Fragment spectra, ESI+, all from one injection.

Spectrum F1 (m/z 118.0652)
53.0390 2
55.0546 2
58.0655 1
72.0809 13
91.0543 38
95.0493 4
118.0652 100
Ion formula C8H8N+; adduct and structure open. Retention time: 3.1 min.
Fragment ions: 53.0390 C4H5+; 91.0543 C7H7+; 118.0652 C8H8N+ (precursor)

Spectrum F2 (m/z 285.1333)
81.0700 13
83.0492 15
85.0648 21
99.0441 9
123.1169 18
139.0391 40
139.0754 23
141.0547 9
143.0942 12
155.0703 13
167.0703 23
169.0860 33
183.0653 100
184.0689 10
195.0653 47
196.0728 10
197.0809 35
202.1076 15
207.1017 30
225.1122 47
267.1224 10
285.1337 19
Ion C14H21O6+, likely [M+H]+ of C14H20O6; structure open. Retention time: 3.2 min.
Fragment ions: 81.0700 C6H9+; 83.0492 C5H7O+; 85.0648 C5H9O+; 99.0441 C5H7O2+; 123.1169 C9H15+; 139.0391 C7H7O3+; 139.0754 C8H11O2+; 141.0547 C7H9O3+; 155.0703 C8H11O3+; 167.0703 C9H11O3+; 169.0860 C9H13O3+; 183.0653 C9H11O4+; 195.0653 C10H11O4+; 196.0728 C10H12O4+•; 197.0809 C10H13O4+; 207.1017 C12H15O3+; 225.1122 C12H17O4+; 267.1224 C14H19O5+; 285.1337 C14H21O6+ (precursor)

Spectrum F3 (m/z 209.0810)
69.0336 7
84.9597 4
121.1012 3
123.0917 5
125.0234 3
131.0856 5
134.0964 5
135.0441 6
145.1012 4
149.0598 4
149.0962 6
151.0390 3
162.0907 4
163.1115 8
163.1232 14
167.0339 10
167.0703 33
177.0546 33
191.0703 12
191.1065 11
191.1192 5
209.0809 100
Ion formula C11H13O4+; adduct and structure open. Retention time: 3.2 min.
Fragment ions: 69.0336 C4H5O+; 121.1012 C9H13+; 125.0234 C6H5O3+; 131.0856 C10H11+; 135.0441 C8H7O2+; 149.0598 C9H9O2+; 151.0390 C8H7O3+; 167.0339 C8H7O4+; 167.0703 C9H11O3+; 177.0546 C10H9O3+; 191.0703 C11H11O3+; 209.0809 C11H13O4+ (precursor)

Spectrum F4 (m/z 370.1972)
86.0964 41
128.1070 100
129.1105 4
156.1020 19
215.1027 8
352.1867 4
Ion C17H28N3O6+, likely [M+H]+ of C17H27N3O6; structure open. Likely class: Carboxylic acids and derivatives. Retention time: 3.2 min.
Fragment ions: 86.0964 C5H12N+; 128.1070 C7H14NO+; 156.1020 C8H14NO2+; 215.1027 C9H15N2O4+

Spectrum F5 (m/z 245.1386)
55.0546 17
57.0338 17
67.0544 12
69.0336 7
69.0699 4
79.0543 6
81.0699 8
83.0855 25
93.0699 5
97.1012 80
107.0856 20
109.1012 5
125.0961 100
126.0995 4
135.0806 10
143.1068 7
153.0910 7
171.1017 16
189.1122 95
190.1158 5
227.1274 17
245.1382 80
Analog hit: Diethyl 2-methyl-3-oxosuccinate | CCOC(=O)C(=O)C(C)C(=O)OCC | [M+H]+ | delta +42.0470 | +C3H6. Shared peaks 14, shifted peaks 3. Formula C12H20O5, [M+H]+. The link is tentative. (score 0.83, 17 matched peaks). Retention time: 3.2 min.
Fragment ions: 55.0546 C4H7+; 57.0338 C3H5O+; 67.0544 C5H7+; 69.0336 C4H5O+; 69.0699 C5H9+; 79.0543 C6H7+; 81.0699 C6H9+; 83.0855 C6H11+; 93.0699 C7H9+; 97.1012 C7H13+; 107.0856 C8H11+; 109.1012 C8H13+; 125.0961 C8H13O+; 135.0806 C9H11O+; 153.0910 C9H13O2+; 171.1017 C9H15O3+; 189.1122 C9H17O4+; 245.1382 C12H21O5+ (precursor)

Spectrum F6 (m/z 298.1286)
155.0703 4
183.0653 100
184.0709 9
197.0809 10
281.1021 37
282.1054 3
Ion C14H20NO6+, likely [M+NH4]+ of C14H16O6; structure open. Retention time: 3.2 min.
Candidates for C14H16O6 [M+NH4]+, with the chance of each: COc1cc(C(C)(O)C2OC(=O)C=C2C)oc(=O)c1C (in silico) 8%; COC1=CC(=O)OC2(C)C1C1C(OC)=CC(=O)OC12C 6%; not listed 86%
Fragment ions: 183.0653 C9H11O4+; 197.0809 C10H13O4+; 281.1021 C14H17O6+

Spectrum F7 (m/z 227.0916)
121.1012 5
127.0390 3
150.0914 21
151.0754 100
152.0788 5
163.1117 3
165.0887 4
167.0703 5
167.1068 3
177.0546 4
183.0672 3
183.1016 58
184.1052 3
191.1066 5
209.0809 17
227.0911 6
Ion C11H15O5+, likely [M+H]+ of C11H14O5; structure open. Retention time: 3.2 min.
Candidates for C11H14O5 [M+H]+, with the chance of each: COC1=CC(=O)OC2(C)OCC(C)C(O)=C12 7%; Sarracenin, COC(=O)C1=COC2OC3CC1C2C(C)O3 3%; COC(=O)C1=COC2OC3OC(C)CC2C13 3%; not listed 87%
Fragment ions: 121.1012 C9H13+; 151.0754 C9H11O2+; 167.0703 C9H11O3+; 183.1016 C10H15O3+; 209.0809 C11H13O4+; 227.0911 C11H15O5+ (precursor)

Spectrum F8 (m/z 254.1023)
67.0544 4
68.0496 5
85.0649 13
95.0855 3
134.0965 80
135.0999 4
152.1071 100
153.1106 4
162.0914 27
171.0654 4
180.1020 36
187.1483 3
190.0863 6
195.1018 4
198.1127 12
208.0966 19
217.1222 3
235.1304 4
Ion formula C12H16NO5+; adduct and structure open. Retention time: 3.2 min.
Fragment ions: 67.0544 C5H7+; 68.0496 C4H6N+; 85.0649 C5H9O+; 134.0965 C9H12N+; 152.1071 C9H14NO+; 162.0914 C10H12NO+; 180.1020 C10H14NO2+; 190.0863 C11H12NO2+; 195.1018 C11H15O3+; 198.1127 C10H16NO3+; 208.0966 C11H14NO3+

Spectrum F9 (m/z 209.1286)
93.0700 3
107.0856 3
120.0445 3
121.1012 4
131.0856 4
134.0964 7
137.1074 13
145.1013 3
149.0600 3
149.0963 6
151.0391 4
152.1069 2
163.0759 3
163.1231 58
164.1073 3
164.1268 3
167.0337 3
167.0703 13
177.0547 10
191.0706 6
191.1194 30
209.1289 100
Ion formula C11H17N2O2+; adduct and structure open. Retention time: 3.2 min.
Fragment ions: 93.0700 C7H9+; 107.0856 C8H11+; 120.0445 C7H6NO+; 121.1012 C9H13+; 131.0856 C10H11+; 134.0964 C9H12N+; 137.1074 C8H13N2+; 149.0600 C9H9O2+; 149.0963 C10H13O+; 152.1069 C9H14NO+; 163.0759 C10H11O2+; 163.1231 C10H15N2+; 164.1073 C10H14NO+; 209.1289 C11H17N2O2+ (precursor)

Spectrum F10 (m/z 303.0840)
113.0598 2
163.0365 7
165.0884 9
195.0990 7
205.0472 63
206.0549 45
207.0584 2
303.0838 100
Ion C14H16NaO6+, likely [M+Na]+ of C14H16O6; structure open. Retention time: 3.2 min.
Candidates for C14H16O6 [M+Na]+, with the chance of each: COc1cc(C(C)(O)C2OC(=O)C=C2C)oc(=O)c1C (in silico) 14%; COC1=CC(=O)OC2(C)C1C1C(OC)=CC(=O)OC12C 4%; not listed 82%
Fragment ions: 163.0365 C7H8NaO3+; 205.0472 C9H10NaO4+; 206.0549 C9H11NaO4+•; 303.0838 C14H16NaO6+ (precursor)

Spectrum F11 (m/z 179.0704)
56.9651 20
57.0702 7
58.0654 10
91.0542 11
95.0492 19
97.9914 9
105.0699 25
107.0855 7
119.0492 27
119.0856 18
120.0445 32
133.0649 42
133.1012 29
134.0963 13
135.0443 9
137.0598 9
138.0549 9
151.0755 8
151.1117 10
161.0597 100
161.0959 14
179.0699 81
Ion formula C10H11O3+; adduct and structure open. Possibly formed in the source. Retention time: 3.2 min.
Fragment ions: 91.0542 C7H7+; 95.0492 C6H7O+; 105.0699 C8H9+; 107.0855 C8H11+; 119.0492 C8H7O+; 133.0649 C9H9O+; 135.0443 C8H7O2+; 137.0598 C8H9O2+; 151.0755 C9H11O2+; 161.0597 C10H9O2+; 179.0699 C10H11O3+ (precursor)

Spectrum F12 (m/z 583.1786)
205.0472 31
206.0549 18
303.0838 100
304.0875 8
Ion formula C28H32NaO12+; adduct and structure open. Retention time: 3.2 min.
Fragment ions: 205.0472 C9H10NaO4+; 206.0549 C9H11NaO4+•; 303.0838 C14H16NaO6+

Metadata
Source: Alternaria
Instrument: Q Exactive
This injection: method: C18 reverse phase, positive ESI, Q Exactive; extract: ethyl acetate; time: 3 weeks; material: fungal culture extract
Title: Chemical and Genetic Fungal Diversity
Keywords: LCMS, ALTERNARIA
MassIVE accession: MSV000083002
